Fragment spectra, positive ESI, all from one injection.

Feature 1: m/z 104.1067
STRONG, > 30 % | 104.107 [C5H14NO+ precursor]
MEDIUM, 10–30 % | 60.081 [C3H10N+ protonated trimethylamine]
WEAK, ≤ 10 % | 42.034 [C2H4N+ (loss of C3H10O)] 45.033 [C2H5O+ (loss of C3H9N)] 58.065 [C3H8N+ dimethyliminium]
Best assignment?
[M]+ of C5H14NO: Choline, C[N+](C)(C)CCO. Class: Organonitrogen compounds. It comes off at 3.5 min. Energy setting: 50.
Ranked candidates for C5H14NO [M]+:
- Choline, C[N+](C)(C)CCO (0.94)
- other (0.06)

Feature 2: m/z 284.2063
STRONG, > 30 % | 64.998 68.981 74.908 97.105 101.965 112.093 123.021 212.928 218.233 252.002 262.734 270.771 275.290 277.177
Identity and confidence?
No confident match or formula. It comes off at 3.5 min. Energy setting: 50.

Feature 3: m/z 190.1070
STRONG, > 30 % | 58.065 [C3H8N+] 59.073 190.107 [C8H16NO4+ precursor]
WEAK, ≤ 10 % | 69.049 78.083
What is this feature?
Composition C8H16NO4+; not identified further. It comes off at 3.5 min. Energy setting: 50.

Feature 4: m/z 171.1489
STRONG, > 30 % | 46.065 [C2H8N+] 55.054 [C4H7+] 72.044 [C3H6NO+ (loss of C6H13N)] 83.085 [C6H11+ (piece *C1CCCCC1)] 89.071 [C3H9N2O+ (loss of C6H10)] 171.150 [C9H19N2O+ precursor]
Best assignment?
[M+H]+ of C9H18N2O: 3-Cyclohexyl-1,1-dimethylurea, CN(C)C(=O)NC1CCCCC1. It comes off at 3.5 min. Energy setting: 50.
Ranked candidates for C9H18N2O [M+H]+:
- 3-Cyclohexyl-1,1-dimethylurea, CN(C)C(=O)NC1CCCCC1 (0.92)
- other (0.08)

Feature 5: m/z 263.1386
STRONG, > 30 % | 60.081 [C3H10N+] 130.065 [C9H8N+] 132.045 [C8H6NO+] 158.060 [C10H8NO+] 176.070 [C10H10NO2+ (loss of C4H9NO)] 186.056 204.066 [C11H10NO3+ (loss of C3H9N)]
MEDIUM, 10–30 % | 61.905 263.139 [C14H19N2O3+ precursor]
Which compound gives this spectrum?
Composition C14H19N2O3+; not identified further. It comes off at 3.5 min. Energy setting: 50.

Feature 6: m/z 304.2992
STRONG, > 30 % | 58.065 [C3H8N+] 91.054 [C7H7+] 304.299 [C21H38N+ precursor]
MEDIUM, 10–30 % | 212.237 [C14H30N+ (loss of C7H8)]
Best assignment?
Composition C21H38N+; not identified further. Class: Benzene and substituted derivatives. It comes off at 3.5 min. Energy setting: 50.

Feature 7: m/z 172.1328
STRONG, > 30 % | 52.920 67.054 [C5H7+] 99.042 109.101 [C8H13+ (loss of CH5NO2)]
Best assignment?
Composition C9H18NO2+; not identified further. It comes off at 3.5 min. Energy setting: 50.

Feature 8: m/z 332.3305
STRONG, > 30 % | 58.065 [C3H8N+] 91.054 [C7H7+] 332.331 [C23H42N+ precursor]
MEDIUM, 10–30 % | 240.268 [C16H34N+ (loss of C7H8)]
Best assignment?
[M]+ of C23H42N: Benzyl-dimethyl-tetradecylammonium, CCCCCCCCCCCCCC[N+](C)(C)Cc1ccccc1, or an isomer much like it. Class: Benzene and substituted derivatives. It comes off at 3.5 min. Energy setting: 50.
Ranked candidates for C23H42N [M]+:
- Benzyl-dimethyl-tetradecylammonium, CCCCCCCCCCCCCC[N+](C)(C)Cc1ccccc1 (0.97)
- other (0.03)

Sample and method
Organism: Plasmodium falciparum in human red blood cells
Acquired on: Thermo Orbitrap Exploris 240
Health: infected
Material: red blood cells
Time: 12 h
Dose: 41 µM
Strain: PfD7-GFP
Sample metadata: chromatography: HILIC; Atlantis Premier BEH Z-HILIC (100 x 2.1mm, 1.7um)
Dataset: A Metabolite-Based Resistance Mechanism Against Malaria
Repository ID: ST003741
